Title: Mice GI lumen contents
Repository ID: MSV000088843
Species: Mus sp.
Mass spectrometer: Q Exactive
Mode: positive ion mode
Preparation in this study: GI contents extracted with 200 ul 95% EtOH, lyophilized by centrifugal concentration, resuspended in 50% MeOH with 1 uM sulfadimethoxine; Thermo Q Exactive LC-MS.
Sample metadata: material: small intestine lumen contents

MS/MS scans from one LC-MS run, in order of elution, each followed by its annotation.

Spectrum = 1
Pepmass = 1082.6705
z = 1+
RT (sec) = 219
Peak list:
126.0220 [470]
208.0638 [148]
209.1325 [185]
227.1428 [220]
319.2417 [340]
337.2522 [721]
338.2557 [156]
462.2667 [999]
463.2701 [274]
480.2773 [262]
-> Unassigned.

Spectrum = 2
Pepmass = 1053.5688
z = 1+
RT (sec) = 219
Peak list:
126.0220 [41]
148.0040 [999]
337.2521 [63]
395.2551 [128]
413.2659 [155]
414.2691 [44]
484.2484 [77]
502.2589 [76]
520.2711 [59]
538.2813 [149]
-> Composition C52H90N2NaO14S2+; not identified further.
Ranked candidates for C26H45NO7S [2M+Na]+: Taurocholic acid, CC(CCC(=O)NCCS(=O)(=O)O)C1CCC2C3C(O)CC4CC(O)CCC4(C)C3CC(O)C12C: 0.30; taurohyocholic acid, CC(CCC(=O)NCCS(=O)(=O)O)C1CCC2C3C(O)C(O)C4CC(O)CCC4(C)C3CCC12C: 0.06; CC(CCC(=O)NCCS(=O)(=O)O)C1CCC2C3(O)CCC4CC(O)CCC4(C)C3CC(O)C12C: 0.03; other: 0.61
Peak assignments: 148.0040 = C2H7NNaO3S+; 126.0220 = C2H8NO3S+

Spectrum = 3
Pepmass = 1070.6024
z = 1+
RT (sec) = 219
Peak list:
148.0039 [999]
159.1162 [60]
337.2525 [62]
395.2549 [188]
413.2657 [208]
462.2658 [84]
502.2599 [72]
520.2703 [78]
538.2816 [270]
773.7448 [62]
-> Composition C52H93N3NaO14S2+; not identified further. This ion alone may not settle the call.
Peak assignments: 159.1162 = C12H15+

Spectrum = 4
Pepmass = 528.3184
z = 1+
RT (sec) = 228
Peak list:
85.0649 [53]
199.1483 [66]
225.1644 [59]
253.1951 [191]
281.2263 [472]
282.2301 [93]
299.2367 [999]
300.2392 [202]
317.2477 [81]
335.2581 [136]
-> C27H46NO9+; most likely C27H42O9 as [M+NH4]+. No structure assigned.
Peak assignments: 335.2581 = C21H35O3+; 317.2477 = C21H33O2+; 299.2367 = C21H31O+; 281.2263 = C21H29+; 253.1951 = C19H25+; 225.1644 = C17H21+; 199.1483 = C15H19+; 85.0649 = C5H9O+

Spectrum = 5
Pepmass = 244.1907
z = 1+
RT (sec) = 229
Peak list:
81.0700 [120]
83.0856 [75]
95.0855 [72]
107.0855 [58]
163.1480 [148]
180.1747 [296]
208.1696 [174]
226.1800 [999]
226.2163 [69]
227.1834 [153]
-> C13H26NO3+; most likely C13H25NO3 as [M+H]+. No structure assigned. Likely class: Fatty Acyls.
Ranked candidates for C13H25NO3 [M+H]+: 13-amino-13-oxotridecanoic acid, NC(=O)CCCCCCCCCCCC(=O)O (in silico): 0.21; other: 0.79
Peak assignments: 226.1800 = C13H24NO2+ loss of H2O; 208.1696 = C13H22NO+ loss of 2 H2O; 180.1747 = C12H22N+ loss of CH2O2 + H2O; 163.1480 = C12H19+ loss of CH7NO3; 107.0855 = C8H11+; 95.0855 = C7H11+; 83.0856 = C6H11+; 81.0700 = C6H9+

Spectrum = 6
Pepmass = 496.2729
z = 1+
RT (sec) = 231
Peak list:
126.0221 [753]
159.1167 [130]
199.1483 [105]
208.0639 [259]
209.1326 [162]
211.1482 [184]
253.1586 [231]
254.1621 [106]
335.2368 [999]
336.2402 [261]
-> Composition C26H42NO6S+; not identified further.
Ranked candidates: 7-oxo-taurodeoxycholate, CC(CCC(=O)NCCS(=O)(=O)O)C1CCC2C3C(=O)CC4CC(O)CCC4(C)C3CC(O)C12C as [M+H-H2O]+: 0.16; CC(CCC(=O)NCCS(=O)(=O)O)C1CCC2C3=CCC4CC(O)CCC4(C)C3=CC(O)C21C as [M+H]+ (in silico): 0.07; other: 0.77
Peak assignments: 335.2368 = C24H31O+; 253.1586 = C18H21O+; 211.1482 = C16H19+; 209.1326 = C16H17+; 208.0639 = C7H14NO4S+; 199.1483 = C15H19+; 159.1167 = C12H15+; 126.0221 = C2H8NO3S+

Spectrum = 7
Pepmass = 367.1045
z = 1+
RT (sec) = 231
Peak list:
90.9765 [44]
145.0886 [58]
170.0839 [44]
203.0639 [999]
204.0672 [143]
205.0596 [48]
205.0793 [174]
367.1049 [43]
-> No confident match or formula.

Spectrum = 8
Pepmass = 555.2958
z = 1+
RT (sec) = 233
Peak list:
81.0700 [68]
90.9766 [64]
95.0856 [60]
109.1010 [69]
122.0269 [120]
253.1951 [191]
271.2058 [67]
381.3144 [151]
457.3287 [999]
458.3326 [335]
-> C27H48NaO8S+; most likely C27H48O8S as [M+Na]+. No structure assigned. Likely class: Steroids and steroid derivatives.
Peak assignments: 457.3287 = C27H46NaO4+ loss of H2O4S; 271.2058 = C19H27O+; 253.1951 = C19H25+; 109.1010 = C8H13+; 95.0856 = C7H11+; 81.0700 = C6H9+

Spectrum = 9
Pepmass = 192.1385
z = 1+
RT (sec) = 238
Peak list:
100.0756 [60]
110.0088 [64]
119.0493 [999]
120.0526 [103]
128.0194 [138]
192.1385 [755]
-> Composition C12H18NO+; not identified further. Likely class: Benzene and substituted derivatives.
Peak assignments: 192.1385 = C12H18NO+ (precursor); 119.0493 = C8H7O+ loss of C4H11N; 100.0756 = C5H10NO+ loss of C7H8

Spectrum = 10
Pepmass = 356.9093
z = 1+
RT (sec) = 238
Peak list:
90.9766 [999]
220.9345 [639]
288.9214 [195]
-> No confident match or formula.

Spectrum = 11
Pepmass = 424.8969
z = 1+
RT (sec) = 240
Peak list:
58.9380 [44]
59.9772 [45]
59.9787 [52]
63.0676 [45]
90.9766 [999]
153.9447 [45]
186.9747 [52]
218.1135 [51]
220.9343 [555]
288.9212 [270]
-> Unknown.

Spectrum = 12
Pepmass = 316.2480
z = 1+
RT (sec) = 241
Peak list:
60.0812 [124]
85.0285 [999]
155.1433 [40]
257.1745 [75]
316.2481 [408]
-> Lipid CAR 10:0 (C17H33NO4, [M+H]+), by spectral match. Compound class: acylcarnitine.
Peak assignments: 316.2481 = C17H34NO4+ (precursor); 257.1745 = C14H25O4+ loss of C3H9N; 155.1433 = C10H19O+; 85.0285 = C4H5O2+; 60.0812 = C3H10N+

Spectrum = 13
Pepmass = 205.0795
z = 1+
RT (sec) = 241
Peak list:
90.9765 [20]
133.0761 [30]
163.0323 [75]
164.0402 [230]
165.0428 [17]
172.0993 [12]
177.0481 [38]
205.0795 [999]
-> Composition C11H13N2S+; not identified further.
Ranked candidates for C11H12N2S [M+H]+: 6-methyl-2-prop-2-enylsulfanyl-1H-benzimidazole, C=CCSc1nc2ccc(C)cc2[nH]1: 0.14; 7-methyl-3,4-dihydro-2H-[1,3]thiazino[3,2-a]benzimidazole, Cc1ccc2nc3n(c2c1)CCCS3: 0.06; other: 0.80
Peak assignments: 205.0795 = C11H13N2S+ (precursor); 177.0481 = C9H9N2S+ loss of C2H4; 164.0402 = C8H8N2S+•; 163.0323 = C8H7N2S+ loss of C3H6; 133.0761 = C8H9N2+ loss of C3H4S

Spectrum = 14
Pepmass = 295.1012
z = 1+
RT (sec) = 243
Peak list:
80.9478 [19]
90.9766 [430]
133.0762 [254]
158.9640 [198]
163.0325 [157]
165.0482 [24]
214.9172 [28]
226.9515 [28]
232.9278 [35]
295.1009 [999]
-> Unknown.

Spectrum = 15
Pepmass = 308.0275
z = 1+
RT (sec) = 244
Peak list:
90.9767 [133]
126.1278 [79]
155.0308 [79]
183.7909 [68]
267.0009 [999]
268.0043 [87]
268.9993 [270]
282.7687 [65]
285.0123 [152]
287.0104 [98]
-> Not annotated.

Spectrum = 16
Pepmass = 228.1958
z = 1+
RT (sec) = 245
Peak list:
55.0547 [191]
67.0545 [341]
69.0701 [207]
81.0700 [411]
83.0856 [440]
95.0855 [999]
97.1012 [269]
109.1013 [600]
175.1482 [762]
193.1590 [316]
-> Composition C13H26NO2+; not identified further.
Peak assignments: 193.1590 = C13H21O+ loss of H2O + NH3; 175.1482 = C13H19+ loss of 2 H2O + NH3; 109.1013 = C8H13+; 97.1012 = C7H13+; 95.0855 = C7H11+; 83.0856 = C6H11+; 81.0700 = C6H9+; 69.0701 = C5H9+; 67.0545 = C5H7+; 55.0547 = C4H7+

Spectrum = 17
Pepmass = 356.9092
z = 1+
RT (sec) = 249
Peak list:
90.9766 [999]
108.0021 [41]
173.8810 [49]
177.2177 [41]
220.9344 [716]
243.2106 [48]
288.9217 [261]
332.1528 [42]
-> Not annotated.

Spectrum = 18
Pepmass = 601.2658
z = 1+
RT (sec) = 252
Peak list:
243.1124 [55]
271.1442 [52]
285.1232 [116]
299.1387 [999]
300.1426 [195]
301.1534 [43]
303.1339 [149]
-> Composition C33H37N4O7+; not identified further. Likely class: Tetrapyrroles and derivatives.
Peak assignments: 303.1339 = C16H19N2O4+; 299.1387 = C17H19N2O3+; 285.1232 = C16H17N2O3+; 271.1442 = C16H19N2O2+; 243.1124 = C14H15N2O2+

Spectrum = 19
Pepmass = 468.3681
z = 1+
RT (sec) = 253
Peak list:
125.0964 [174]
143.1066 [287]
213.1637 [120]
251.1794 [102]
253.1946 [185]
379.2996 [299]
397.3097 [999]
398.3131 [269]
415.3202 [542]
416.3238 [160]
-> C27H50NO5+; most likely C27H46O5 as [M+NH4]+. No structure assigned. Likely class: Steroids and steroid derivatives.
Ranked candidates for C27H46O5 [M+NH4]+: CC(CCC(=O)C(C)(C)O)C1CCC2C3C(O)CC4CC(O)CCC4(C)C3CC(O)C12C: 0.38; Anhydroscymnol, CC(CCC1OCC1CO)C1CCC2C3C(O)CC4CC(O)CCC4(C)C3CC(O)C12C: 0.10; 5-Cholestene-3beta,7alpha,12alpha,25,26-pentol, CC(CCCC(C)(O)CO)C1CCC2C3C(O)C=C4CC(O)CCC4(C)C3CC(O)C12C: 0.04; 3alpha,7alpha,12alpha,24-tetrahydroxy-5beta-cholestan-26-al, CC(C=O)C(O)CCC(C)C1CCC2C3C(O)CC4CC(O)CCC4(C)C3CC(O)C12C: 0.04; other: 0.44
Peak assignments: 415.3202 = C27H43O3+ loss of 2 H2O + NH3; 397.3097 = C27H41O2+ loss of H9NO3; 379.2996 = C27H39O+ loss of H11NO4; 253.1946 = C19H25+; 251.1794 = C19H23+; 213.1637 = C16H21+; 143.1066 = C8H15O2+; 125.0964 = C8H13O+

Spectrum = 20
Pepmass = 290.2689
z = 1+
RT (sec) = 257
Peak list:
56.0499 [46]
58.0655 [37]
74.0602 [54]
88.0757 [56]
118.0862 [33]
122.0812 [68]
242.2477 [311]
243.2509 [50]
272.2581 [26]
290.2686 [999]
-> Composition C16H36NO3+; not identified further. Likely class: Organonitrogen compounds.
Peak assignments: 290.2686 = C16H36NO3+ (precursor); 272.2581 = C16H34NO2+ loss of H2O; 242.2477 = C15H32NO+ loss of CH4O2; 122.0812 = C4H12NO3+; 118.0862 = C5H12NO2+; 88.0757 = C4H10NO+; 74.0602 = C3H8NO+; 58.0655 = C3H8N+; 56.0499 = C3H6N+

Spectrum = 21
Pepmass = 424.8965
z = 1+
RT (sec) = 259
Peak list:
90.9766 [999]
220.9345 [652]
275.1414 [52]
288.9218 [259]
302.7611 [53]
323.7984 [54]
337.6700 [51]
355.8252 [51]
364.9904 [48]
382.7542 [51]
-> Unassigned.

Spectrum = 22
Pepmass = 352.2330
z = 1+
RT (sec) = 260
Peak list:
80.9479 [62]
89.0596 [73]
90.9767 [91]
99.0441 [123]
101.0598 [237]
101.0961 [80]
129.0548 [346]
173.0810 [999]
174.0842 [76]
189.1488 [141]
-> C16H34NO7+; most likely C16H30O7 as [M+NH4]+. No structure assigned.
Ranked candidates for C16H30O7 [M+NH4]+: CCCCOCCOCCOCCOC(=O)CCCC(=O)OC (in silico): 0.18; other: 0.82
Peak assignments: 189.1488 = C10H21O3+; 173.0810 = C8H13O4+; 129.0548 = C6H9O3+; 101.0961 = C6H13O+; 101.0598 = C5H9O2+; 99.0441 = C5H7O2+; 89.0596 = C4H9O2+

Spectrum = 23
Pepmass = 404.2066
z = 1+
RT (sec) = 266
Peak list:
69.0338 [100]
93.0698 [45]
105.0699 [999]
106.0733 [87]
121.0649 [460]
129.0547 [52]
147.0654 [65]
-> C22H30NO6+; most likely C22H26O6 as [M+NH4]+. No structure assigned.
Ranked candidates for C22H26O6 [M+NH4]+: Cc1ccc(C2OC3COC(c4ccc(C)cc4)OC3C(C(O)CO)O2)cc1: 0.47; Cc1ccc(C2OCC(C(O)C(O)C3COC(c4ccc(C)cc4)O3)O2)cc1: 0.09; Cc1ccccc1C1OC2COC(c3ccccc3C)OC2C(C(O)CO)O1: 0.04; Cc1ccc(C2OCC(C3OC(c4ccc(C)cc4)OC3C(O)CO)O2)cc1: 0.03; other: 0.37
Peak assignments: 147.0654 = C6H11O4+; 129.0547 = C6H9O3+; 121.0649 = C8H9O+; 105.0699 = C8H9+; 93.0698 = C7H9+; 69.0338 = C4H5O+

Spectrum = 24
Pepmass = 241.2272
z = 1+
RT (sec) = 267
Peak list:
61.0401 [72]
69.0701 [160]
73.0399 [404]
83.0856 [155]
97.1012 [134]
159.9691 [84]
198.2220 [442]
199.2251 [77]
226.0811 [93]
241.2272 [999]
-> C14H29N2O+; most likely C14H28N2O as [M+H]+. No structure assigned.
Ranked candidates for C14H28N2O [M+H]+: 5,5-dipentyl-1,3-diazinan-2-one, CCCCCC1(CCCCC)CNC(=O)NC1: 0.08; 4-undecylimidazolidin-2-one, CCCCCCCCCCCC1CNC(=O)N1: 0.08; other: 0.84
Peak assignments: 241.2272 = C14H29N2O+ (precursor); 198.2220 = C13H28N+ loss of HNCO; 97.1012 = C7H13+; 83.0856 = C6H11+; 73.0399 = C2H5N2O+; 69.0701 = C5H9+

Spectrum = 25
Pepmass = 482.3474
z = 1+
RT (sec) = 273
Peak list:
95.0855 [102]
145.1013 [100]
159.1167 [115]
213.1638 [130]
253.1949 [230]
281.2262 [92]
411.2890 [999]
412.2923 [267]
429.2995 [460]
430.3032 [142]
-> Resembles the [M+NH4]+ spectrum of trihydroxycholestanoic acid (CC(CCCC(C)C1CCC2C3C(O)CC4CC(O)CCC4(C)C3CC(O)C12C)C(=O)O, m/z 468.3684); the precursor differs by +O -H2. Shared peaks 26, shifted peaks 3. Likely C27H44O6, observed as [M+NH4]+. Probably CH2 oxidized to a carbonyl; the site is not known. The formula is firmer than the structure.
Peak assignments: 429.2995 = C27H41O4+ loss of 2 H2O + NH3; 411.2890 = C27H39O3+ loss of H9NO3; 253.1949 = C19H25+; 213.1638 = C16H21+; 159.1167 = C12H15+; 145.1013 = C11H13+; 95.0855 = C7H11+

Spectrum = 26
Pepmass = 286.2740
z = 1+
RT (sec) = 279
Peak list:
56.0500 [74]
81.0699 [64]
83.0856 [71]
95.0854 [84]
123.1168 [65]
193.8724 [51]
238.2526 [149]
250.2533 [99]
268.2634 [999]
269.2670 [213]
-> C17H36NO2+; most likely C17H35NO2 as [M+H]+. No structure assigned. Likely class: Organooxygen compounds.
Peak assignments: 268.2634 = C17H34NO+ loss of H2O; 250.2533 = C17H32N+ loss of 2 H2O; 238.2526 = C16H32N+ loss of CH4O2; 123.1168 = C9H15+; 95.0854 = C7H11+; 83.0856 = C6H11+; 81.0699 = C6H9+; 56.0500 = C3H6N+

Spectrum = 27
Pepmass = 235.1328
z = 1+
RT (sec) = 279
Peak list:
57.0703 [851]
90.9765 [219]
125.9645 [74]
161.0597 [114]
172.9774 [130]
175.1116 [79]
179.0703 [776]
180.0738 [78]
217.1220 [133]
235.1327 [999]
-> C14H19O3+; most likely C14H18O3 as [M+H]+. No structure assigned.
Ranked candidates for C14H18O3 [M+H]+: 7-tert-butyl-5,8-dihydroxy-3,4-dihydro-2H-naphthalen-1-one, CC(C)(C)c1cc(O)c2c(c1O)C(=O)CCC2: 0.09; 1-(3-acetyl-5-tert-butyl-2-hydroxyphenyl)ethanone, CC(=O)c1cc(C(C)(C)C)cc(C(C)=O)c1O: 0.04; CC(C)(C)c1cc(C(=O)O)c(O)c2c1CCC2: 0.04; other: 0.83
Peak assignments: 235.1327 = C14H19O3+ (precursor); 217.1220 = C14H17O2+ loss of H2O; 179.0703 = C10H11O3+ loss of C4H8; 175.1116 = C12H15O+ loss of C2H4O2; 161.0597 = C10H9O2+ loss of C4H10O; 57.0703 = C4H9+

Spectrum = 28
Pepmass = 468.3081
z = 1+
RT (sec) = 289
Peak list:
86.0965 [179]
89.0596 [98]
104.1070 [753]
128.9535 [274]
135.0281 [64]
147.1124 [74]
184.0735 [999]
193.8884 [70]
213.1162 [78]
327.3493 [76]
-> lysophosphatidylcholine; LPC 14:0; C22H46NO7P; [M+H]+.
Peak assignments: 184.0735 = C5H15NO4P+; 104.1070 = C5H14NO+; 89.0596 = C4H9O2+; 86.0965 = C5H12N+

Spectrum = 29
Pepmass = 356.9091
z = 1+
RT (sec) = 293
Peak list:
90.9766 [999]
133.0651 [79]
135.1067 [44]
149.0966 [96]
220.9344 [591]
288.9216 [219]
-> No annotation.

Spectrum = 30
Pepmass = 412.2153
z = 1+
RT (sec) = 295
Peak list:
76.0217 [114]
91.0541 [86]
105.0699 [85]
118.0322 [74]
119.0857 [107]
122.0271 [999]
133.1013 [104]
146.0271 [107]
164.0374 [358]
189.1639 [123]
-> C21H34NO5S+; most likely C21H33NO5S as [M+H]+. No structure assigned. Likely class: Carboxylic acids and derivatives.
Ranked candidates for C21H33NO5S [M+H]+: CCCCCCCC=CC=CC=CC(CC(=O)O)SCC(NC(C)=O)C(=O)O (in silico): 0.14; CCCCCC=CC=CC=CC(CCCC(=O)O)SCC(NC(C)=O)C(=O)O (in silico): 0.03; other: 0.83
Peak assignments: 189.1639 = C14H21+; 164.0374 = C5H10NO3S+; 146.0271 = C5H8NO2S+; 133.1013 = C10H13+; 122.0271 = C3H8NO2S+; 119.0857 = C9H11+; 118.0322 = C4H8NOS+; 105.0699 = C8H9+; 91.0541 = C7H7+; 76.0217 = C2H6NS+

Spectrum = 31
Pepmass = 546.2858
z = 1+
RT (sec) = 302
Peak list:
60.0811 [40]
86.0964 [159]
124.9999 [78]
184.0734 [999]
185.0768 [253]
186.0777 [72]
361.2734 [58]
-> Not annotated.

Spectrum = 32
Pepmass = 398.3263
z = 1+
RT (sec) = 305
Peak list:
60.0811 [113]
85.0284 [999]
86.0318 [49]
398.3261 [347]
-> [M+H]+ of CAR 16:1, C23H43NO4 (rule-based lipid annotation).
Peak assignments: 398.3261 = C23H44NO4+ (precursor); 85.0284 = C4H5O2+; 60.0811 = C3H10N+

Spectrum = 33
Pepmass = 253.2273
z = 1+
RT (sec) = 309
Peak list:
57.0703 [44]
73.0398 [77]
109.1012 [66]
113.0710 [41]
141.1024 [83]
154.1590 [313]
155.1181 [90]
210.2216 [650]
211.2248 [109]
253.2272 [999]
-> Ion formula probably C15H29N2O+.
Peak assignments: 253.2272 = C15H29N2O+ (precursor); 210.2216 = C14H28N+ loss of HNCO; 155.1181 = C8H15N2O+ loss of C7H14; 154.1590 = C10H20N+ loss of C5H9NO; 141.1024 = C7H13N2O+; 113.0710 = C5H9N2O+; 109.1012 = C8H13+; 73.0398 = C2H5N2O+; 57.0703 = C4H9+

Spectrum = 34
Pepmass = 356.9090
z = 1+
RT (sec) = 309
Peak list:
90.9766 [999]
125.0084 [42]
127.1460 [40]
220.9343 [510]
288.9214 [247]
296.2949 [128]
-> No confident match or formula.

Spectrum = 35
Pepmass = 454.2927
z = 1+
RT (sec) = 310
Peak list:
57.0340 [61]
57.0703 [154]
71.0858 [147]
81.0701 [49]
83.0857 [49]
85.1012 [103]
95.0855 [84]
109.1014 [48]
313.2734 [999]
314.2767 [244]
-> lysophosphatidylethanolamine; LPE 16:0; C21H44NO7P; [M+H]+.
Peak assignments: 313.2734 = C19H37O3+; 109.1014 = C8H13+; 95.0855 = C7H11+; 85.1012 = C6H13+; 83.0857 = C6H11+; 81.0701 = C6H9+; 71.0858 = C5H11+; 57.0703 = C4H9+; 57.0340 = C3H5O+

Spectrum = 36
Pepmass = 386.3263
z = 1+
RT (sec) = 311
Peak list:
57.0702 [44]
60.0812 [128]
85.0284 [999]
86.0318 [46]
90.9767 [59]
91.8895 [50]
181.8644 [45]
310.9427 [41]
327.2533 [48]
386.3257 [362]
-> CAR 15:0, C22H43NO4, [M+H]+; acylcarnitine by its class-specific fragments.
Peak assignments: 386.3257 = C22H44NO4+ (precursor); 327.2533 = C19H35O4+ loss of C3H9N; 85.0284 = C4H5O2+; 60.0812 = C3H10N+; 57.0702 = C4H9+

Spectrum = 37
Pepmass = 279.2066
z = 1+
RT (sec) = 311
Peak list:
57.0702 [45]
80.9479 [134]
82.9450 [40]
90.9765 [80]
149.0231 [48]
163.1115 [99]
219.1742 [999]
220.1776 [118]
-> C16H27N2O2+; most likely C16H26N2O2 as [M+H]+. No structure assigned. Likely class: Benzene and substituted derivatives.
Ranked candidates for C16H26N2O2 [M+H]+: (3,5-ditert-butyl-4-hydroxyphenyl)methylurea, CC(C)(C)c1cc(CNC(N)=O)cc(C(C)(C)C)c1O: 0.30; CN(Cc1cc(C(C)(C)C)c(O)c(C(C)(C)C)c1)N=O (in silico): 0.09; other: 0.61
Peak assignments: 219.1742 = C15H23O+ loss of CH4N2O; 163.1115 = C11H15O+; 57.0702 = C4H9+

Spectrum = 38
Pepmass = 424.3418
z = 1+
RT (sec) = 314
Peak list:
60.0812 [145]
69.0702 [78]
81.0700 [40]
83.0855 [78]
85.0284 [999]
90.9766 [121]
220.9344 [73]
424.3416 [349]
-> Composition C25H46NO4+; not identified further. Likely class: Fatty Acyls.
Peak assignments: 424.3416 = C25H46NO4+ (precursor); 85.0284 = C4H5O2+; 83.0855 = C6H11+; 81.0700 = C6H9+; 69.0702 = C5H9+; 60.0812 = C3H10N+
